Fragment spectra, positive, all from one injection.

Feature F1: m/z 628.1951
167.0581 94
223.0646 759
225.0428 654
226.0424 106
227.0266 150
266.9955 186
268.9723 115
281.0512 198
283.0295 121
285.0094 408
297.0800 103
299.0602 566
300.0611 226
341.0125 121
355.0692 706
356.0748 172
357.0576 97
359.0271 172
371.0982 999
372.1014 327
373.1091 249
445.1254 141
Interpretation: Not annotated. Retention time: 11.2 min.

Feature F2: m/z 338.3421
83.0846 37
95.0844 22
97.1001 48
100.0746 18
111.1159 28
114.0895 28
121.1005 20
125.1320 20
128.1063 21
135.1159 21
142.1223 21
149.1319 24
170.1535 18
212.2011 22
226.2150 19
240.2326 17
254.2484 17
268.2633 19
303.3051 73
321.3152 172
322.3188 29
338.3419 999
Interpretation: Lipid FA 22:1 amide (C22H43NO, [M+H]+), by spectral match. Belongs to fatty acid amide. Retention time: 11.4 min.
Assigned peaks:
m/z 338.3419 C22H44NO+ precursor
m/z 321.3152 C22H41O+ loss of NH3
m/z 303.3051 C22H39+ loss of H2O + NH3
m/z 268.2633 C17H34NO+ loss of C5H10
m/z 254.2484 C16H32NO+ loss of C6H12
m/z 240.2326 C15H30NO+ loss of C7H14
m/z 226.2150 C14H28NO+
m/z 212.2011 C13H26NO+
m/z 170.1535 C10H20NO+
m/z 149.1319 C11H17+
m/z 142.1223 C8H16NO+
m/z 135.1159 C10H15+
m/z 128.1063 C7H14NO+
m/z 125.1320 C9H17+
m/z 121.1005 C9H13+
m/z 111.1159 C8H15+
m/z 100.0746 C5H10NO+
m/z 97.1001 C7H13+
m/z 95.0844 C7H11+
m/z 83.0846 C6H11+

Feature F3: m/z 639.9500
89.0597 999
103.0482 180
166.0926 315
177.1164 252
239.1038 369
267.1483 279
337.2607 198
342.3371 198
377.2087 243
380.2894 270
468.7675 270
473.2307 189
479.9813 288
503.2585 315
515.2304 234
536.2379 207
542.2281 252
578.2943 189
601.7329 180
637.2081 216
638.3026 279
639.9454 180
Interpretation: No confident match or formula. Retention time: 11.0 min.

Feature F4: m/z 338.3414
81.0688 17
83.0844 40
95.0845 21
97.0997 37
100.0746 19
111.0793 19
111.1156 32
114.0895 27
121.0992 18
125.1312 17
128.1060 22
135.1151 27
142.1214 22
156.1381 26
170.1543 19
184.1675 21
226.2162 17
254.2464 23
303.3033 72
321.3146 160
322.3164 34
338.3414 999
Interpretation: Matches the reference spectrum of FA 22:1 amide: C22H43NO, ion [M+H]+. Compound class: fatty acid amide. Retention time: 11.4 min.
Assigned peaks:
m/z 338.3414 C22H44NO+ precursor
m/z 321.3146 C22H41O+ loss of NH3
m/z 303.3033 C22H39+ loss of H2O + NH3
m/z 254.2464 C16H32NO+ loss of C6H12
m/z 226.2162 C14H28NO+
m/z 184.1675 C11H22NO+
m/z 170.1543 C10H20NO+
m/z 156.1381 C9H18NO+
m/z 142.1214 C8H16NO+
m/z 135.1151 C10H15+
m/z 128.1060 C7H14NO+
m/z 125.1312 C9H17+
m/z 111.1156 C8H15+
m/z 111.0793 C7H11O+
m/z 100.0746 C5H10NO+
m/z 97.0997 C7H13+
m/z 95.0845 C7H11+
m/z 83.0844 C6H11+
m/z 81.0688 C6H9+

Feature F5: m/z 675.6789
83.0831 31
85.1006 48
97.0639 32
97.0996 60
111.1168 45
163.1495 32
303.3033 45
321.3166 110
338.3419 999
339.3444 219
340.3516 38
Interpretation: Ion formula C44H87N2O2+; adduct and structure open. Likely class: Fatty Acyls. Confidence 0.99. Retention time: 11.4 min.
Assigned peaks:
m/z 338.3419 C22H44NO+
m/z 321.3166 C22H41O+
m/z 303.3033 C22H39+
m/z 111.1168 C8H15+
m/z 97.0996 C7H13+
m/z 85.1006 C6H13+

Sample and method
Species: Citrus sinensis
MS platform: maXis 4G
Preparation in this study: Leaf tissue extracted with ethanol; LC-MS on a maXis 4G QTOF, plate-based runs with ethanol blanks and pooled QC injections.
Material: leaf
Strain: Valencia orange
Extract: ethanol
Dataset: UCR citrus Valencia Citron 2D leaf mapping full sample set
